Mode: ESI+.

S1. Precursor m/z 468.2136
mass:72.0815, i:32, label:C4H10N+ / mass:82.9227, i:9 / mass:84.0815, i:18, label:C5H10N+ / mass:111.0922, i:19, label:C6H11N2+ / mass:112.0761, i:103, label:C6H10NO+ / mass:112.1126, i:87, label:C7H14N+ / mass:129.1388, i:159, label:C7H17N2+ / mass:155.1182, i:10, label:C8H15N2O+ / mass:182.1650, i:16, label:C10H20N3+ / mass:200.1761, i:72, label:C10H22N3O+ / mass:261.2347, i:9 / mass:269.0449, i:135, label:C15H9O5+ / mass:271.1297, i:15, label:C12H19N2O5+ / mass:334.0307, i:27 / mass:340.1157, i:11 / mass:341.0951, i:11 / mass:354.1326, i:29 / mass:357.1442, i:13, label:C19H21N2O5+ / mass:379.1293, i:46, label:C21H19N2O5+ / mass:380.1141, i:39, label:C21H18NO6+ / mass:397.1402, i:75, label:C21H21N2O6+ / mass:411.7970, i:9 / mass:421.6617, i:13 / mass:450.2036, i:36, label:C25H28N3O5+ / mass:451.1875, i:25, label:C25H27N2O6+ / mass:468.2133, i:999, label:precursor
Annotation: Level 4: C25H29N3O6 | [M+H]+. Elutes at 3.4 min.

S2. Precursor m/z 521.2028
mass:103.0546, i:34 / mass:131.0493, i:999, label:C9H7O+ / mass:137.0598, i:50, label:C8H9O2+ / mass:161.0597, i:147, label:C10H9O2+ / mass:163.0755, i:519, label:C10H11O2+
Annotation: Composition C26H33O11+; not identified further. Elutes at 3.8 min.

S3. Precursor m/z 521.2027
mass:103.0549, i:47, label:C8H7+ / mass:131.0494, i:999, label:C9H7O+ / mass:137.0600, i:36 / mass:161.0600, i:166, label:C10H9O2+ / mass:163.0755, i:504, label:C10H11O2+
Annotation: Composition C26H33O11+; not identified further. Elutes at 3.8 min.

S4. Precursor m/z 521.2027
mass:82.9212, i:31 / mass:103.0546, i:64, label:C8H7+ / mass:131.0494, i:999, label:C9H7O+ / mass:133.0652, i:41, label:C9H9O+ / mass:137.0596, i:37 / mass:161.0606, i:120, label:C10H9O2+ / mass:163.0756, i:501, label:C10H11O2+ / mass:260.2004, i:30 / mass:271.1310, i:38 / mass:334.0029, i:53 / mass:334.0413, i:84
Annotation: Composition C26H33O11+; not identified further. Elutes at 3.9 min.

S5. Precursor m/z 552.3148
mass:86.0969, i:571, label:C5H12N+ / mass:110.0718, i:187, label:C5H8N3+ / mass:138.8958, i:51 / mass:141.8471, i:53 / mass:156.0770, i:999, label:C6H10N3O2+ / mass:215.0053, i:49, label:C5H3N4O6+ / mass:225.0195, i:51 / mass:256.1651, i:264 / mass:269.1605, i:321 / mass:284.1610, i:491, label:C13H22N3O4+ / mass:333.9872, i:107 / mass:334.0262, i:166 / mass:336.0457, i:58 / mass:362.2167, i:62 / mass:397.2446, i:52, label:C19H33N4O5+ / mass:446.9459, i:65 / mass:458.3752, i:57 / mass:552.3145, i:512, label:precursor
Annotation: Ion C25H42N7O7+, likely [M+H]+ of C25H41N7O7; structure open. Class: Polypeptides. Elutes at 4.0 min.

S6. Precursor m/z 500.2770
mass:72.0814, i:21, label:C4H10N+ / mass:82.9342, i:18 / mass:145.0289, i:23, label:C9H5O2+ / mass:177.0548, i:221, label:C10H9O3+ / mass:179.0706, i:15 / mass:236.1282, i:438, label:C13H18NO3+ / mass:248.1290, i:48, label:C14H18NO3+ / mass:253.1547, i:47, label:C13H21N2O3+ / mass:293.0582, i:14 / mass:307.2018, i:77, label:C17H27N2O3+ / mass:324.2280, i:188, label:C17H30N3O3+ / mass:333.9930, i:32 / mass:334.0288, i:23 / mass:358.3956, i:14 / mass:398.1025, i:14 / mass:404.1708, i:16 / mass:483.2455, i:31 / mass:500.2761, i:999, label:precursor
Annotation: Ion C27H38N3O6+, likely [M+H]+ of C27H37N3O6; structure open. Elutes at 4.2 min.
Possible structures for C27H37N3O6 [M+H]+ (probability): COc1cc(C=CC(=O)NCCCCNCCCNC(=O)CCc2ccc(O)c(OC)c2)ccc1O (in silico): 9%; COc1cc(C=CC(=O)N(CCCCN)CCCNC(=O)CCc2ccc(O)c(OC)c2)ccc1O (in silico): 5%; something else: 86%

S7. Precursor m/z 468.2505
mass:72.0815, i:46, label:C4H10N+ / mass:135.0332, i:28 / mass:147.0440, i:111, label:C9H7O2+ / mass:172.1454, i:31, label:C8H18N3O+ / mass:177.0548, i:275, label:C10H9O3+ / mass:204.1027, i:313, label:C12H14NO2+ / mass:234.1128, i:293, label:C13H16NO3+ / mass:248.1287, i:45, label:C14H18NO3+ / mass:275.1759, i:80, label:C16H23N2O2+ / mass:292.2016, i:300, label:C16H26N3O2+ / mass:304.2003, i:55 / mass:305.1873, i:64, label:C17H25N2O3+ / mass:317.1844, i:32 / mass:322.2121, i:282, label:C17H28N3O3+ / mass:333.9993, i:45 / mass:334.0366, i:90 / mass:334.0958, i:29 / mass:451.2225, i:245, label:C26H31N2O5+ / mass:468.2498, i:999, label:precursor
Annotation: Composition C26H34N3O5+; not identified further. Elutes at 4.2 min.

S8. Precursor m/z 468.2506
mass:129.8805, i:25 / mass:147.0442, i:132, label:C9H7O2+ / mass:177.0548, i:265, label:C10H9O3+ / mass:204.1023, i:285, label:C12H14NO2+ / mass:218.1176, i:38, label:C13H16NO2+ / mass:234.1126, i:241, label:C13H16NO3+ / mass:248.1267, i:40 / mass:275.1752, i:45, label:C16H23N2O2+ / mass:292.2019, i:304, label:C16H26N3O2+ / mass:305.1871, i:42, label:C17H25N2O3+ / mass:322.2128, i:279, label:C17H28N3O3+ / mass:358.8255, i:33 / mass:451.2238, i:234, label:C26H31N2O5+ / mass:468.2497, i:999, label:precursor
Annotation: Composition C26H34N3O5+; not identified further. Elutes at 4.2 min.

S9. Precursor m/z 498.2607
mass:58.0004, i:27 / mass:121.1348, i:35 / mass:139.8277, i:35 / mass:169.1222, i:31, label:C10H17O2+ / mass:177.0545, i:364, label:C10H9O3+ / mass:187.1327, i:132, label:C10H19O3+ / mass:213.1223, i:46 / mass:234.1124, i:357, label:C13H16NO3+ / mass:248.1278, i:57, label:C14H18NO3+ / mass:304.2035, i:73, label:C17H26N3O2+ / mass:305.1861, i:47, label:C17H25N2O3+ / mass:322.2135, i:468, label:C17H28N3O3+ / mass:333.9739, i:55 / mass:334.0104, i:99 / mass:435.3347, i:59 / mass:453.3430, i:133 / mass:481.2331, i:151, label:C27H33N2O6+ / mass:498.2600, i:999, label:precursor
Annotation: [M+H]+ of C27H35N3O6: Di-feruloyl-spermidine, COc1cc(C=CC(=O)NCCCCNCCCNC(=O)C=Cc2ccc(O)c(OC)c2)ccc1O, or an isomer much like it. Class: Phenols. Elutes at 4.2 min.
Possible structures for C27H35N3O6 [M+H]+ (probability): Di-feruloyl-spermidine, COc1cc(C=CC(=O)NCCCCNCCCNC(=O)C=Cc2ccc(O)c(OC)c2)ccc1O: 40%; COc1cc(C=CC(=O)NCCCN(CCCCN)C(=O)C=Cc2ccc(O)c(OC)c2)ccc1O: 14%; COc1cc(C=CC(=O)NCCCCN(CCCN)C(=O)C=Cc2ccc(O)c(OC)c2)ccc1O: 10%; something else: 36%

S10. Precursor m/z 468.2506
mass:53.9122, i:23 / mass:117.0323, i:29 / mass:147.0442, i:79, label:C9H7O2+ / mass:177.0548, i:258, label:C10H9O3+ / mass:204.1020, i:242, label:C12H14NO2+ / mass:218.1166, i:33 / mass:234.1127, i:243, label:C13H16NO3+ / mass:248.1278, i:37, label:C14H18NO3+ / mass:292.2023, i:332, label:C16H26N3O2+ / mass:305.1852, i:68 / mass:322.2123, i:319, label:C17H28N3O3+ / mass:387.2596, i:35 / mass:451.2249, i:253, label:C26H31N2O5+ / mass:468.2498, i:999, label:precursor
Annotation: Composition C26H34N3O5+; not identified further. Elutes at 4.2 min.

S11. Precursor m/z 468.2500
mass:72.0816, i:51, label:C4H10N+ / mass:75.9629, i:17 / mass:122.0378, i:16 / mass:147.0444, i:140, label:C9H7O2+ / mass:168.8864, i:16 / mass:172.1446, i:27, label:C8H18N3O+ / mass:177.0549, i:309, label:C10H9O3+ / mass:204.1024, i:208, label:C12H14NO2+ / mass:218.1173, i:40, label:C13H16NO2+ / mass:234.1127, i:330, label:C13H16NO3+ / mass:248.1274, i:35 / mass:251.1379, i:25 / mass:274.1917, i:30, label:C16H24N3O+ / mass:275.1752, i:40, label:C16H23N2O2+ / mass:292.2022, i:349, label:C16H26N3O2+ / mass:304.2016, i:51, label:C17H26N3O2+ / mass:305.1865, i:72, label:C17H25N2O3+ / mass:322.2126, i:373, label:C17H28N3O3+ / mass:451.2228, i:198, label:C26H31N2O5+ / mass:468.2503, i:999, label:precursor
Annotation: Composition C26H34N3O5+; not identified further. Elutes at 4.3 min.

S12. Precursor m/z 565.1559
mass:283.0596, i:43, label:C16H11O5+ / mass:313.0708, i:490, label:C17H13O6+ / mass:337.0702, i:91, label:C19H13O6+ / mass:367.0818, i:97, label:C20H15O7+ / mass:379.0825, i:42 / mass:397.0918, i:213, label:C21H17O8+ / mass:415.1027, i:435, label:C21H19O9+ / mass:433.1136, i:999, label:C21H21O10+ / mass:445.1130, i:51, label:C22H21O10+ / mass:565.1554, i:490, label:precursor
Annotation: Ion C26H29O14+, likely [M+H]+ of C26H28O14; structure open. Elutes at 4.3 min.
Possible structures for C26H28O14 [M+H]+ (probability): O=c1cc(-c2ccc(O)cc2)oc2c(C3OC(CO)C(O)C(O)C3OC3OCC(O)C(O)C3O)c(O)cc(O)c12: 34%; Isovitexin 2''-O-arabinoside, O=c1cc(-c2ccc(O)cc2)oc2cc(O)c(C3OC(CO)C(O)C(O)C3OC3OCC(O)C(O)C3O)c(O)c12: 13%; something else: 53%

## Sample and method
Organism or sample type: Nicotiana tabacum
Instrument: Orbitrap Fusion
Study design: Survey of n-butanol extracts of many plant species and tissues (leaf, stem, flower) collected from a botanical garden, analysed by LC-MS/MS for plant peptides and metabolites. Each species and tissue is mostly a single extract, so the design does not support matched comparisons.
Setting: botanical garden, adult live plants
Material: flower
Project: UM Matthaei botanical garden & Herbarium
